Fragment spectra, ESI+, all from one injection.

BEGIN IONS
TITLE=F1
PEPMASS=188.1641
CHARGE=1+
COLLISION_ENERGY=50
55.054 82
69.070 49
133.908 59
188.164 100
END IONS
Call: Composition C10H22NO2+; not identified further. Elutes at 102 s.
Assigned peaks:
  m/z 55.054 C4H7+
  m/z 69.070 C5H9+
  m/z 188.164 C10H22NO2+ (precursor)

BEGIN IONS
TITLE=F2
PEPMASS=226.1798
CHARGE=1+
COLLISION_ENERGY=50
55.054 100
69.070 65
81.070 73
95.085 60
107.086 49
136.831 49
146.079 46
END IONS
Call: Composition C13H24NO2+; not identified further. Elutes at 51 s.
Assigned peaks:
  m/z 55.054 C4H7+
  m/z 69.070 C5H9+
  m/z 81.070 C6H9+
  m/z 95.085 C7H11+
  m/z 107.086 C8H11+

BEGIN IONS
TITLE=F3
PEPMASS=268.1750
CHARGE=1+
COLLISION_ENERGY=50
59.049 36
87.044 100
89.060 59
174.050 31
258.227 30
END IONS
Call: Composition C11H26NO6+; not identified further. Elutes at 54 s.
Structure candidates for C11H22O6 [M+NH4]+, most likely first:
  2,3,4,5,6-pentamethoxyhexanal, COCC(OC)C(OC)C(OC)C(C=O)OC: 0.09
  1,4,7,10,13-pentaoxacyclohexadecan-15-ol, OC1COCCOCCOCCOCCOC1: 0.03
  something else: 0.88
Assigned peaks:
  m/z 59.049 C3H7O+
  m/z 87.044 C4H7O2+
  m/z 89.060 C4H9O2+

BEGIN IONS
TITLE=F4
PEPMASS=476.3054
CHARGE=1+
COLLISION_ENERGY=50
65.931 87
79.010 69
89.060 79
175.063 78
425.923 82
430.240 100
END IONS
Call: No confident match or formula. Elutes at 245 s.

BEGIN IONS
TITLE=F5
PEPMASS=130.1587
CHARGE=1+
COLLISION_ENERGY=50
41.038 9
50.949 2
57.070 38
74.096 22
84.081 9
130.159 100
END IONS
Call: Composition C8H20N+; not identified further. Class: Organonitrogen compounds. Elutes at 823 s.
Assigned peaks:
  m/z 41.038 C3H5+ loss of C5H15N
  m/z 57.070 C4H9+ loss of C4H11N
  m/z 74.096 C4H12N+ loss of C4H8
  m/z 130.159 C8H20N+ (precursor)

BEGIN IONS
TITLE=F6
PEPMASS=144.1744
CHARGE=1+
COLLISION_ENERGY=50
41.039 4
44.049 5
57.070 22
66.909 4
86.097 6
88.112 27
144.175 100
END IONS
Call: Composition C9H22N+; not identified further. Class: Organonitrogen compounds. Elutes at 56 s.
Assigned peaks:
  m/z 41.039 C3H5+
  m/z 44.049 C2H6N+
  m/z 57.070 C4H9+ loss of C5H13N
  m/z 86.097 C5H12N+ loss of C4H10
  m/z 88.112 C5H14N+ loss of C4H8
  m/z 144.175 C9H22N+ (precursor)

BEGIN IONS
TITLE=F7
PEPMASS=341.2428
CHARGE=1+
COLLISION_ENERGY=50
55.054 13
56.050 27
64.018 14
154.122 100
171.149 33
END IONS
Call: Ion formula probably C18H33N2O4+. Elutes at 91 s.
Assigned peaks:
  m/z 55.054 C4H7+
  m/z 56.050 C3H6N+
  m/z 64.018 C4H2N+
  m/z 154.122 C9H16NO+
  m/z 171.149 C9H19N2O+

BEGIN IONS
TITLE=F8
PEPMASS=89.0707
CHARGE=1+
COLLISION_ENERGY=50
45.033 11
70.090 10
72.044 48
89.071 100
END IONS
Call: Composition C3H9N2O+; not identified further. Possibly formed in the source. Elutes at 306 s.
Assigned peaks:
  m/z 45.033 C2H5O+ loss of CH4N2
  m/z 72.044 C3H6NO+ loss of NH3
  m/z 89.071 C3H9N2O+ (precursor)

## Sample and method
Mass spectrometer: Thermo Orbitrap Exploris 240
Sample metadata: run type: blank
Title: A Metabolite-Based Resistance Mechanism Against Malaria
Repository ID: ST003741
